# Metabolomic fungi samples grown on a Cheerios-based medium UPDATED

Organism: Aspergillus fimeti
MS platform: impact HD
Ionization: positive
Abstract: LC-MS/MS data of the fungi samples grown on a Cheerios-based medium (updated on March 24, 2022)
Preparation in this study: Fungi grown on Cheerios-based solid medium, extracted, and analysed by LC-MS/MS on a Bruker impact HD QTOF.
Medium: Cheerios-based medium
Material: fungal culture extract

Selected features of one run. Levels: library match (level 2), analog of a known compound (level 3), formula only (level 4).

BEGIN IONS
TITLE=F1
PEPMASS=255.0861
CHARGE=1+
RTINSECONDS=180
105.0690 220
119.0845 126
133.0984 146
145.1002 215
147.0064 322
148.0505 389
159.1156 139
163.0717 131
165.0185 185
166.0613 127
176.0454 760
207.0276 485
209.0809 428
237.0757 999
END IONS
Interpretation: Likely formula C12H14O6 ([M+H]+, ion C12H15O6+).
Assigned peaks: 105.0690 C8H9+ | 119.0845 C9H11+ | 165.0185 C8H5O4+ (C4H10O2 lost) | 166.0613 C9H10O3+• | 207.0276 C10H7O5+ (C2H8O lost) | 209.0809 C11H13O4+ (CH2O2 lost) | 237.0757 C12H13O5+ (H2O lost)

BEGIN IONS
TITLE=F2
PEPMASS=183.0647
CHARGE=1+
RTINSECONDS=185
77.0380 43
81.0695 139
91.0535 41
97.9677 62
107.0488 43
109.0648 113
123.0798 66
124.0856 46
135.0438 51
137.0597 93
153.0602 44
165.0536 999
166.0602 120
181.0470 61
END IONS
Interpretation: Likely formula C9H10O4 ([M+H]+, ion C9H11O4+).
Chance of each structure for C9H10O4 [M+H]+: b-Orcinolcarboxylic acid, Cc1cc(O)c(C)c(O)c1C(=O)O, p=14% | not listed, p=86%
Assigned peaks: 77.0380 C6H5+ | 81.0695 C6H9+ | 91.0535 C7H7+ (C2H4O4 lost) | 107.0488 C7H7O+ (C2H4O3 lost) | 109.0648 C7H9O+ (C2H2O3 lost) | 135.0438 C8H7O2+ (CH4O2 lost) | 137.0597 C8H9O2+ (CH2O2 lost) | 165.0536 C9H9O3+ (H2O lost)

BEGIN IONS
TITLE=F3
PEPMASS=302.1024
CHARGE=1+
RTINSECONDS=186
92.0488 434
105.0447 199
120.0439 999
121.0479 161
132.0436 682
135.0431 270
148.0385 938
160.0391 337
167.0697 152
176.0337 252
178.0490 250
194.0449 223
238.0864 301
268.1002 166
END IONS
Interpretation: Likely formula C16H15NO5 ([M+H]+, ion C16H16NO5+).
Assigned peaks: 92.0488 C6H6N+ | 120.0439 C7H6NO+ | 132.0436 C8H6NO+ | 135.0431 C8H7O2+ | 148.0385 C8H6NO2+ | 160.0391 C9H6NO2+ | 167.0697 C9H11O3+ | 176.0337 C9H6NO3+ | 178.0490 C9H8NO3+ | 194.0449 C9H8NO4+ | 238.0864 C15H12NO2+ (CH2O2 + H2O lost)

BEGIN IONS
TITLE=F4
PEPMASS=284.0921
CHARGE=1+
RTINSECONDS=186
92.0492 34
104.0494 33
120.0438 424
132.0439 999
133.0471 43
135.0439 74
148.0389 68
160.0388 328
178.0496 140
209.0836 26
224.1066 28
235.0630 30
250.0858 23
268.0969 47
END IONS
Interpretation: Likely formula C16H13NO4 ([M+H]+, ion C16H14NO4+).
Assigned peaks: 120.0438 C7H6NO+ | 132.0439 C8H6NO+ | 135.0439 C8H7O2+ | 148.0389 C8H6NO2+ | 160.0388 C9H6NO2+ | 178.0496 C9H8NO3+

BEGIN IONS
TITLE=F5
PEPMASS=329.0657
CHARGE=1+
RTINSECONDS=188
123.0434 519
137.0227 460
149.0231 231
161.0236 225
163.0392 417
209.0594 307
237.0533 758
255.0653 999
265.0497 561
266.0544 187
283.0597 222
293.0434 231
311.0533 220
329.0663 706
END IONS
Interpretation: Likely formula C17H12O7 ([M+H]+, ion C17H13O7+).
Chance of each structure for C17H12O7 [M+H]+: O=C1OC(=Cc2ccc(O)c(O)c2)C(O)=C1c1ccc(O)c(O)c1, p=49% | not listed, p=51%
Assigned peaks: 123.0434 C7H7O2+ | 137.0227 C7H5O3+ | 149.0231 C8H5O3+ | 161.0236 C9H5O3+ | 163.0392 C9H7O3+ | 209.0594 C14H9O2+ | 237.0533 C15H9O3+ (C2H4O4 lost) | 255.0653 C15H11O4+ (C2H2O3 lost) | 265.0497 C16H9O4+ (CH2O2 + H2O lost) | 283.0597 C16H11O5+ (CH2O2 lost) | 293.0434 C17H9O5+ (2 H2O lost) | 311.0533 C17H11O6+ (H2O lost) | 329.0663 precursor

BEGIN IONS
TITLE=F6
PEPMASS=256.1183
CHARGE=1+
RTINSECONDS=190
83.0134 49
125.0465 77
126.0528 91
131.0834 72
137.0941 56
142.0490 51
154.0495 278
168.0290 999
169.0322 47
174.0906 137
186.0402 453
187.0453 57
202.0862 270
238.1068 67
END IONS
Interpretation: Likely formula C12H17NO5 ([M+H]+, ion C12H18NO5+).
Assigned peaks: 83.0134 C4H3O2+ | 142.0490 C6H8NO3+ | 154.0495 C7H8NO3+ | 168.0290 C7H6NO4+ (C5H12O lost) | 174.0906 C11H12NO+ (CH6O4 lost) | 186.0402 C7H8NO5+ (C5H10 lost) | 202.0862 C12H12NO2+ (3 H2O lost) | 238.1068 C12H16NO4+ (H2O lost)

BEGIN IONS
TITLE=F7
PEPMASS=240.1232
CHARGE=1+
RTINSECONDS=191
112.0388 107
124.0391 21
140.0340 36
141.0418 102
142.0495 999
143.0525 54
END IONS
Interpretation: C12H17NO4, seen as [M+H]+. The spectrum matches Dihydroisoflavipucine, Cc1cc2c(c(=O)[nH]1)OC(C(O)CC(C)C)O2 (MSI level 2). A positional isomer or stereoisomer could give the same spectrum. Compound class: Organoheterocyclic compounds > Pyridines and derivatives.
Assigned peaks: 112.0388 C5H6NO2+ | 124.0391 C6H6NO2+ | 140.0340 C6H6NO3+ | 141.0418 C6H7NO3+• | 142.0495 C6H8NO3+ (C6H10O lost)

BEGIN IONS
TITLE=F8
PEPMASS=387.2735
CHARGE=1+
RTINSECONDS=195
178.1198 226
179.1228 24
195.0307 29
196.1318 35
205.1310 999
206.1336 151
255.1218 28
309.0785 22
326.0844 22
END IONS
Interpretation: The ion is C20H36N4NaO2+.
Assigned peaks: 178.1198 C9H17NNaO+ | 205.1310 C10H18N2NaO+

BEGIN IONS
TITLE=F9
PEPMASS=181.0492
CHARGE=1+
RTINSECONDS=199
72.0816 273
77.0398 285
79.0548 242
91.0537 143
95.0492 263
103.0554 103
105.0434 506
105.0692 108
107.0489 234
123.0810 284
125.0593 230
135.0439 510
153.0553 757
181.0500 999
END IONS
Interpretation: The ion is C9H9O4+.
Assigned peaks: 79.0548 C6H7+ | 91.0537 C7H7+ (C2H2O4 lost) | 95.0492 C6H7O+ (C3H2O3 lost) | 107.0489 C7H7O+ (C2H2O3 lost) | 125.0593 C7H9O2+ (C2O2 lost) | 135.0439 C8H7O2+ (CH2O2 lost) | 153.0553 C8H9O3+ (CO lost) | 181.0500 precursor

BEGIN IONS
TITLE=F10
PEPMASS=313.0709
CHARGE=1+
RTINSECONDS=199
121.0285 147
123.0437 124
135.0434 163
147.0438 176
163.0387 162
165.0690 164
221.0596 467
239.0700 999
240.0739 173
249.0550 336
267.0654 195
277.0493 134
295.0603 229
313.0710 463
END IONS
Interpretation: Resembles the [M+H]+ spectrum of a known compound (O=C1OC(=Cc2ccc(O)cc2)C(=O)C1c1ccc(O)cc1, m/z 297.0757); the precursor differs by +O. Ion C17H13O6+, neutral C17H12O6. Most simply an extra oxygen (hydroxylated or oxidized form), position undetermined. The scaffold is a hypothesis.
Assigned peaks: 121.0285 C7H5O2+ | 123.0437 C7H7O2+ | 135.0434 C8H7O2+ | 147.0438 C9H7O2+ | 163.0387 C9H7O3+ | 165.0690 C13H9+ | 221.0596 C15H9O2+ (C2H4O4 lost) | 239.0700 C15H11O3+ (C2H2O3 lost) | 249.0550 C16H9O3+ (CH2O2 + H2O lost) | 267.0654 C16H11O4+ (CH2O2 lost) | 277.0493 C17H9O4+ (2 H2O lost) | 295.0603 C17H11O5+ (H2O lost) | 313.0710 precursor

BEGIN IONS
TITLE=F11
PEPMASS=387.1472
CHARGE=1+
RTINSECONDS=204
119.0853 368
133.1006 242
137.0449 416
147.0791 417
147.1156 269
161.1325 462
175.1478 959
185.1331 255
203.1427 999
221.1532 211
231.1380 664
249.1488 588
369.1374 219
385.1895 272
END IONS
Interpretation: Likely formula C18H26O7S ([M+H]+, ion C18H27O7S+).
Assigned peaks: 119.0853 C9H11+ | 133.1006 C10H13+ | 137.0449 C4H9O5+ | 147.1156 C11H15+ | 161.1325 C12H17+ | 175.1478 C13H19+ | 185.1331 C14H17+ | 203.1427 C14H19O+ | 221.1532 C14H21O2+ | 231.1380 C15H19O2+ | 249.1488 C15H21O3+

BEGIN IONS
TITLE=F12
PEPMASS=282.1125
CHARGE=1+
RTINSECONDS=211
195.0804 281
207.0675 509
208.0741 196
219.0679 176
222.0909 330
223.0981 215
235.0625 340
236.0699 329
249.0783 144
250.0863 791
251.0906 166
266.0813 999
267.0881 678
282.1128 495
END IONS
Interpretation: The ion is C17H16NO3+.
Assigned peaks: 195.0804 C14H11O+ (C3H5NO2 lost) | 207.0675 C14H9NO+• | 219.0679 C15H9NO+• | 222.0909 C15H12NO+ (C2H4O2 lost) | 223.0981 C15H13NO+• | 235.0625 C15H9NO2+• | 236.0699 C15H10NO2+ (C2H6O lost) | 249.0783 C16H11NO2+• | 250.0863 C16H12NO2+ (CH4O lost) | 266.0813 C16H12NO3+ (CH4 lost) | 267.0881 C16H13NO3+• | 282.1128 precursor

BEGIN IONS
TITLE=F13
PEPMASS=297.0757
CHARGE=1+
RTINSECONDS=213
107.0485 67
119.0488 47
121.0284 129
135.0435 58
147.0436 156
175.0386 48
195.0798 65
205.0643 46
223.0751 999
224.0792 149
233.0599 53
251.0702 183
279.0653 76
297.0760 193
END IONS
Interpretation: Level 2: C17H12O5 | [M+H]+ | O=C1OC(=Cc2ccc(O)cc2)C(=O)C1c1ccc(O)cc1.
Assigned peaks: 107.0485 C7H7O+ | 119.0488 C8H7O+ | 121.0284 C7H5O2+ | 135.0435 C8H7O2+ | 147.0436 C9H7O2+ coumaroyl acylium | 175.0386 C10H7O3+ | 195.0798 C14H11O+ | 205.0643 C15H9O+ (C2H4O4 lost) | 223.0751 C15H11O2+ (C2H2O3 lost) | 233.0599 C16H9O2+ (CH2O2 + H2O lost) | 251.0702 C16H11O3+ (CH2O2 lost) | 279.0653 C17H11O4+ (H2O lost) | 297.0760 precursor

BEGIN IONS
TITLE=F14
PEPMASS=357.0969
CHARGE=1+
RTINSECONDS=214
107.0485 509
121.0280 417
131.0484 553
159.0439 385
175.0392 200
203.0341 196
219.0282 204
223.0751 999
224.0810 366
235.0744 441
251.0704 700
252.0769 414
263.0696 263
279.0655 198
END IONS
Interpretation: C19H16O7, seen as [M+H]+. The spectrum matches Butyrolactone II, COC(=O)C1(Cc2ccc(O)cc2)OC(=O)C(O)=C1c1ccc(O)cc1 (MSI level 2). Ambiguous: COC(=O)C1(Cc2ccc(O)cc2)OC(=O)C(=O)C1c1ccc(O)cc1 fits too. (Lipids and lipid-like molecules / Fatty Acyls).
Assigned peaks: 107.0485 C7H7O+ | 121.0280 C7H5O2+ | 131.0484 C9H7O+ | 159.0439 C10H7O2+ | 175.0392 C10H7O3+ | 203.0341 C11H7O4+ | 219.0282 C11H7O5+ | 223.0751 C15H11O2+ | 235.0744 C16H11O2+ | 251.0704 C16H11O3+ | 252.0769 C16H12O3+• | 263.0696 C17H11O3+ (C2H6O4 lost) | 279.0655 C17H11O4+ (C2H6O3 lost)

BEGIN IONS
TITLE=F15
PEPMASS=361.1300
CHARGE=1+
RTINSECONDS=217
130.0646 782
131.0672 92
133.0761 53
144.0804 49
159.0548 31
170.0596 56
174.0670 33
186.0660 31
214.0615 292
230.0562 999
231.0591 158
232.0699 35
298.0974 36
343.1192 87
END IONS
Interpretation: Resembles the [M+H]+ spectrum of oxoglyantrypine (O=C1NC(=O)C(Cc2c[nH]c3ccccc23)n2c1nc1ccccc1c2=O, m/z 359.1139); the precursor differs by +H2. Formula C20H16N4O3, [M+H]+. The scaffold is a hypothesis.
Assigned peaks: 130.0646 C9H8N+ | 159.0548 C9H7N2O+ | 186.0660 C10H8N3O+ | 230.0562 C11H8N3O3+

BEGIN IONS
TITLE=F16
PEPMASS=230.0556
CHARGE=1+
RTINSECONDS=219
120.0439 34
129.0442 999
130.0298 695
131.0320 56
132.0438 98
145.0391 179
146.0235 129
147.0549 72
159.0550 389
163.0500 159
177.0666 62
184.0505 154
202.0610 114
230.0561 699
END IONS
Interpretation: The ion is C11H8N3O3+. May be an in-source fragment of F15.
Assigned peaks: 129.0442 C8H5N2+ | 132.0438 C8H6NO+ (C3H2N2O2 lost) | 145.0391 C8H5N2O+ (C3H3NO2 lost) | 147.0549 C8H7N2O+ (C3HNO2 lost) | 159.0550 C9H7N2O+ (C2HNO2 lost) | 163.0500 C8H7N2O2+ (C3HNO lost) | 184.0505 C10H6N3O+ (CH2O2 lost) | 202.0610 C10H8N3O2+ (CO lost) | 230.0561 precursor

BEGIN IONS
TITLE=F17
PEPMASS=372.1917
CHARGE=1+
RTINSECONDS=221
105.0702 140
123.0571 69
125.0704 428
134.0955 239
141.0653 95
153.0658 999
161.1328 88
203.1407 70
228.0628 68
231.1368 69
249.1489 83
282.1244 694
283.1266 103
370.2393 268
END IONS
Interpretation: Likely formula C20H25N3O4 ([M+H]+, ion C20H26N3O4+).
Chance of each structure for C20H25N3O4 [M+H]+: COc1nc(C)c(=O)[nH]c1Cc1c[nH]c2c(CC(O)C(C)(C)O)cccc12 (in silico), p=14% | not listed, p=86%
Assigned peaks: 105.0702 C8H9+ | 125.0704 C6H9N2O+ | 134.0955 C9H12N+ | 141.0653 C6H9N2O2+ | 153.0658 C7H9N2O2+ | 161.1328 C12H17+ | 231.1368 C15H19O2+ | 249.1489 C15H21O3+ | 282.1244 C18H18O3+•

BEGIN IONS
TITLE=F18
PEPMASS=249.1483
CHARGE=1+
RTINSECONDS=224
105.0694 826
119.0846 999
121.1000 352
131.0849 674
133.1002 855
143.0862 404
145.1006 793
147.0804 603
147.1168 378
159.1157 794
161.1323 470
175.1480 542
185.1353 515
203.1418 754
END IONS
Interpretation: Likely formula C15H20O3 ([M+H]+, ion C15H21O3+). Class: Prenol lipids.
Chance of each structure: Quadrone, CC1(C)CC23C4COC(=O)C2CCC1C3CC4=O as [M+H]+, p=11% | gamma-lactone-2-keto[5.5.5.5]fenestrane, CC1(C)CC2(C)CC(=O)C3OC(=O)C4CCC1C432 as [M+H]+, p=10% | CCC=CC=CC1(C)OC(CC(CO)OC)=CC1=O as [M+H-H2O]+, p=4% | not listed, p=75%
Assigned peaks: 105.0694 C8H9+ | 119.0846 C9H11+ | 121.1000 C9H13+ | 131.0849 C10H11+ | 133.1002 C10H13+ | 143.0862 C11H11+ | 145.1006 C11H13+ | 147.0804 C10H11O+ | 147.1168 C11H15+ | 159.1157 C12H15+ (C3H6O3 lost) | 161.1323 C12H17+ (C3H4O3 lost) | 175.1480 C13H19+ (C2H2O3 lost) | 203.1418 C14H19O+ (CH2O2 lost)

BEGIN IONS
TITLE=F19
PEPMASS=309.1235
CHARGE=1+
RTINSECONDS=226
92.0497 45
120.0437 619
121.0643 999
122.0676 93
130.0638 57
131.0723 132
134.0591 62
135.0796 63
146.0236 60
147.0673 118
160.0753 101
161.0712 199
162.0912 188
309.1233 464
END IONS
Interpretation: The ion is C18H17N2O3+. Class: Benzodiazepines.
Assigned peaks: 92.0497 C6H6N+ | 120.0437 C7H6NO+ | 121.0643 C8H9O+ | 131.0723 C9H9N+• | 134.0591 C8H8NO+ | 135.0796 C9H11O+ | 147.0673 C9H9NO+• | 160.0753 C10H10NO+ | 161.0712 C9H9N2O+ | 162.0912 C10H12NO+ | 309.1233 precursor

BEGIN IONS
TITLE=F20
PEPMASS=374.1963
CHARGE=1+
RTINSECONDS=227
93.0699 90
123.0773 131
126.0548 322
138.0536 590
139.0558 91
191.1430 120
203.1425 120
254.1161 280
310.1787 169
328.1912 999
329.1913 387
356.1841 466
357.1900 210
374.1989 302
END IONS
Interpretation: The ion is C21H28NO5+.
Assigned peaks: 93.0699 C7H9+ | 126.0548 C6H8NO2+ | 191.1430 C13H19O+ | 203.1425 C14H19O+ | 254.1161 C16H16NO2+ | 310.1787 C20H24NO2+ (CH2O2 + H2O lost) | 328.1912 C20H26NO3+ (CH2O2 lost) | 356.1841 C21H26NO4+ (H2O lost) | 374.1989 precursor

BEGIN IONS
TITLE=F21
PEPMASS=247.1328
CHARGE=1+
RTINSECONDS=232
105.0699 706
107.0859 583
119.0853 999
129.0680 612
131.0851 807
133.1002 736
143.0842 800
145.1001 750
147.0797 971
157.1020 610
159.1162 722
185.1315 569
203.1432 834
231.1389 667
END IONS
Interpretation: The ion is C15H19O3+.
Assigned peaks: 105.0699 C8H9+ | 107.0859 C8H11+ | 119.0853 C9H11+ | 131.0851 C10H11+ | 133.1002 C10H13+ | 145.1001 C11H13+ | 147.0797 C10H11O+ | 159.1162 C12H15+ (C3H4O3 lost) | 185.1315 C14H17+ (CH2O3 lost) | 203.1432 C14H19O+ (CO2 lost)

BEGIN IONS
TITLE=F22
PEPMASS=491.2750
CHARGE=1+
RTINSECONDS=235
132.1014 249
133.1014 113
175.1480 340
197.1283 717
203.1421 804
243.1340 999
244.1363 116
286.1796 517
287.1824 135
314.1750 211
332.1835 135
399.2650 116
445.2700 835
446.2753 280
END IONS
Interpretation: The ion is C26H39N2O7+.
Assigned peaks: 132.1014 C6H14NO2+ | 133.1014 C10H13+ | 175.1480 C13H19+ | 197.1283 C10H17N2O2+ | 203.1421 C14H19O+ | 243.1340 C11H19N2O4+ | 286.1796 C18H24NO2+ | 314.1750 C19H24NO3+ | 445.2700 C25H37N2O5+ (CH2O2 lost)

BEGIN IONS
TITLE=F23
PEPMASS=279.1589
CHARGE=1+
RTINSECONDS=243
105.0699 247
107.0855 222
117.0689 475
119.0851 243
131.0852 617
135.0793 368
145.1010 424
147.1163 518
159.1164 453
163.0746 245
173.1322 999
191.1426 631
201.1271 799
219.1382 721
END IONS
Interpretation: Likely formula C16H22O4 ([M+H]+, ion C16H23O4+).
Assigned peaks: 105.0699 C8H9+ | 107.0855 C8H11+ | 117.0689 C9H9+ | 119.0851 C9H11+ | 131.0852 C10H11+ | 135.0793 C9H11O+ | 145.1010 C11H13+ | 147.1163 C11H15+ | 159.1164 C12H15+ | 163.0746 C10H11O2+ | 173.1322 C13H17+ | 191.1426 C13H19O+ (C3H4O3 lost) | 201.1271 C14H17O+ (C2H6O3 lost) | 219.1382 C14H19O2+ (C2H4O2 lost)

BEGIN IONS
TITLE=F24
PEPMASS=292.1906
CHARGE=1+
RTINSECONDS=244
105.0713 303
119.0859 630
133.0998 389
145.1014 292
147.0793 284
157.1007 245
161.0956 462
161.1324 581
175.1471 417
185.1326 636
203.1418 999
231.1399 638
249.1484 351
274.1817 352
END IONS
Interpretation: The ion is C17H26NO3+.
Assigned peaks: 119.0859 C9H11+ | 145.1014 C11H13+ | 147.0793 C10H11O+ | 157.1007 C12H13+ | 161.0956 C11H13O+ | 161.1324 C12H17+ | 175.1471 C13H19+ | 185.1326 C14H17+ | 203.1418 C14H19O+ (C3H7NO2 lost) | 249.1484 C15H21O3+ (C2H5N lost)

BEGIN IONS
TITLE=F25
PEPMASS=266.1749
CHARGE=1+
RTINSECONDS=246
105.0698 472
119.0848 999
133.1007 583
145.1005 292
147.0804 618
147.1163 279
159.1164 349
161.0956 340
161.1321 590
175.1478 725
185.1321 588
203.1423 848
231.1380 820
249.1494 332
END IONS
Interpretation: Likely formula C15H20O3 ([M+NH4]+, ion C15H24NO3+).
Chance of each structure for C15H20O3 [M+NH4]+: Terrecyclic Acid, C=C1C(=O)CC2C3CCC(C(=O)O)C12CC3(C)C, p=25% | gamma-lactone-2-keto[5.5.5.5]fenestrane, CC1(C)CC2(C)CC(=O)C3OC(=O)C4CCC1C432, p=10% | Quadrone, CC1(C)CC23C4COC(=O)C2CCC1C3CC4=O, p=9% | C=CC12CC(=O)C3(C(=O)O1)C(C)CCC3(C)C2C, p=3% | not listed, p=53%
Assigned peaks: 105.0698 C8H9+ | 119.0848 C9H11+ | 133.1007 C10H13+ | 145.1005 C11H13+ | 147.0804 C10H11O+ | 147.1163 C11H15+ | 159.1164 C12H15+ | 161.0956 C11H13O+ | 161.1321 C12H17+ | 175.1478 C13H19+ (C2H5NO3 lost) | 185.1321 C14H17+ (CH7NO3 lost) | 203.1423 C14H19O+ (CH5NO2 lost) | 231.1380 C15H19O2+ (H2O + NH3 lost)

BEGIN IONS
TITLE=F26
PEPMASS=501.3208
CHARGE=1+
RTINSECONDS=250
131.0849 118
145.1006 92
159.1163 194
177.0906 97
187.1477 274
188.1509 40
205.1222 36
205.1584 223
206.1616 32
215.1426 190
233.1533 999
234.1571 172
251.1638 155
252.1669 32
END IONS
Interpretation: The ion is C30H45O6+.
Assigned peaks: 131.0849 C10H11+ | 145.1006 C11H13+ | 159.1163 C12H15+ | 177.0906 C11H13O2+ | 187.1477 C14H19+ | 205.1584 C14H21O+ | 215.1426 C15H19O+ | 233.1533 C15H21O2+ | 251.1638 C15H23O3+

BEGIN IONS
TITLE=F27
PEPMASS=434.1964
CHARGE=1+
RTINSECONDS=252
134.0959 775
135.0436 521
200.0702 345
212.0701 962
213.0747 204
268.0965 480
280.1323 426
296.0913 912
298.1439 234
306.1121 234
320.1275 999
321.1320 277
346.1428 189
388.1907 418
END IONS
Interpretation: Best ion formula, uncertain: C26H28NO5+.
Assigned peaks: 134.0959 C9H12N+ | 135.0436 C8H7O2+ | 200.0702 C12H10NO2+ | 212.0701 C13H10NO2+ | 268.0965 C16H14NO3+ | 280.1323 C18H18NO2+ | 296.0913 C17H14NO4+ | 298.1439 C18H20NO3+ | 306.1121 C19H16NO3+ | 320.1275 C20H18NO3+ | 346.1428 C22H20NO3+ (C4H8O2 lost) | 388.1907 C25H26NO3+ (CH2O2 lost)

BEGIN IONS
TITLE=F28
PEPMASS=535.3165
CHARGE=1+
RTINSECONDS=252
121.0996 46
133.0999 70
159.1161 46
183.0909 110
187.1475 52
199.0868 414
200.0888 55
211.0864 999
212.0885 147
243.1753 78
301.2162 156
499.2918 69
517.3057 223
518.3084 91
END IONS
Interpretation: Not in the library, but it fragments like Teraspiridole D 130092 (CC(=O)OC1CC2C(C)(C)OC(=O)CCC2(C)C2CCC3(C)OC4(CC3C12C)c1ccccc1N1C(=O)C2(CC2)NC14) offset by -42.0106 = -C2H2O. So [M+H]+ of C32H42N2O5. Reads as an acetyl group removed. The scaffold is a hypothesis.
Assigned peaks: 133.0999 C10H13+ | 159.1161 C12H15+ | 183.0909 C12H11N2+ | 187.1475 C14H19+ | 199.0868 C12H11N2O+ | 211.0864 C13H11N2O+ | 301.2162 C20H29O2+ | 517.3057 C32H41N2O4+ (H2O lost)

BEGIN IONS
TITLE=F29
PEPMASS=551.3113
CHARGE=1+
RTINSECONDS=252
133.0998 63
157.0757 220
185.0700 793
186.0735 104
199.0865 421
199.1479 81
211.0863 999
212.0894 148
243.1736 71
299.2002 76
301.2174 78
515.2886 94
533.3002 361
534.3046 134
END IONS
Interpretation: Likely formula C32H42N2O6 ([M+H]+, ion C32H43N2O6+).
Chance of each structure for C32H42N2O6 [M+H]+: CC(=O)OC1CC2C(C)(C)OC(=O)CCC2(C)C2CCC3(C)OC4(CC3C12C)c1ccccc1N1C(=O)CNC14 (in silico), p=19% | not listed, p=81%
Assigned peaks: 157.0757 C10H9N2+ | 185.0700 C11H9N2O+ | 199.0865 C12H11N2O+ | 199.1479 C15H19+ | 211.0863 C13H11N2O+ | 243.1736 C17H23O+ | 299.2002 C20H27O2+ | 515.2886 C32H39N2O4+ (2 H2O lost) | 533.3002 C32H41N2O5+ (H2O lost)

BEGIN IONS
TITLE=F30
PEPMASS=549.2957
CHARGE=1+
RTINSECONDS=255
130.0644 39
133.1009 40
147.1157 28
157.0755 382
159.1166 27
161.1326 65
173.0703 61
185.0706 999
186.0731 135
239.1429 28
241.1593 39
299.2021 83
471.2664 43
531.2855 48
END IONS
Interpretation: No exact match. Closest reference: Teraspiridole A, CC(=O)OC1CC2C(C)(C)OC(=O)C=CC2(C)C2CCC3(C)OC4(CC3C12C)c1ccccc1N1C(=O)C(C)NC14 ([M+H]+ 563.3116), shifted by -14.0157 (-CH2). Likely C32H40N2O6, observed as [M+H]+. Probably one CH2 fewer (demethylated form or lower homolog); the site is not known. The link is tentative.
Assigned peaks: 130.0644 C9H8N+ | 133.1009 C10H13+ | 147.1157 C11H15+ | 157.0755 C10H9N2+ | 159.1166 C12H15+ | 161.1326 C12H17+ | 173.0703 C10H9N2O+ | 185.0706 C11H9N2O+ | 239.1429 C17H19O+ | 531.2855 C32H39N2O5+ (H2O lost)

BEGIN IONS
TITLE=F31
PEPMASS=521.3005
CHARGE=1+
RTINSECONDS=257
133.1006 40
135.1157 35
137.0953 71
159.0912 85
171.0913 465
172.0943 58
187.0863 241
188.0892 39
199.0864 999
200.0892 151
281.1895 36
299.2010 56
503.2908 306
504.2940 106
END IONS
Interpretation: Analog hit: Teraspiridole A | CC(=O)OC1CC2C(C)(C)OC(=O)C=CC2(C)C2CCC3(C)OC4(CC3C12C)c1ccccc1N1C(=O)C(C)NC14 | [M+H]+ | delta -42.0106 | -C2H2O. Ion C31H41N2O5+, neutral C31H40N2O5. Probably an acetyl group removed; the site is not known. The formula is firmer than the structure.
Assigned peaks: 133.1006 C10H13+ | 159.0912 C10H11N2+ | 171.0913 C11H11N2+ | 187.0863 C11H11N2O+ | 199.0864 C12H11N2O+ | 281.1895 C20H25O+ | 299.2010 C20H27O2+ | 503.2908 C31H39N2O4+ (H2O lost)

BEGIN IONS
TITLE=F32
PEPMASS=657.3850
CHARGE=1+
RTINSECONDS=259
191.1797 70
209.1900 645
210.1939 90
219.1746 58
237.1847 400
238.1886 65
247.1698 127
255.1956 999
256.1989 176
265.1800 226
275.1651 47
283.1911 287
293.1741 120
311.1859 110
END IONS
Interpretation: The ion is C34H57O12+.
Chance of each structure for C17H28O6 [2M+H]+: CCCCCCCCCCC(C(=O)O)C1(C(=O)O)CCC(=O)O1, p=30% | 2-decyl-2-(5-oxooxolan-2-yl)propanedioic acid, CCCCCCCCCCC(C(=O)O)(C(=O)O)C1CCC(=O)O1, p=4% | 2,16-dioxoheptadecanedioic acid, O=C(O)C(=O)CCCCCCCCCCCCCC(=O)C(=O)O, p=3% | not listed, p=63%
Assigned peaks: 191.1797 C14H23+ | 209.1900 C14H25O+ | 219.1746 C15H23O+ | 237.1847 C15H25O2+ | 255.1956 C15H27O3+ | 265.1800 C16H25O3+ | 293.1741 C17H25O4+

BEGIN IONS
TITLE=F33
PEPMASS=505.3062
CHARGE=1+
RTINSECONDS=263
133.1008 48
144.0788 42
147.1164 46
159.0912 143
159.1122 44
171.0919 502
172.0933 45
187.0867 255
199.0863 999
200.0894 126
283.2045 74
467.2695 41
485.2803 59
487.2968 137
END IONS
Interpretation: The ion is C31H41N2O4+.
Assigned peaks: 133.1008 C10H13+ | 147.1164 C11H15+ | 159.0912 C10H11N2+ | 159.1122 C7H15N2O2+ | 171.0919 C11H11N2+ | 187.0867 C11H11N2O+ | 199.0863 C12H11N2O+ | 283.2045 C20H27O+
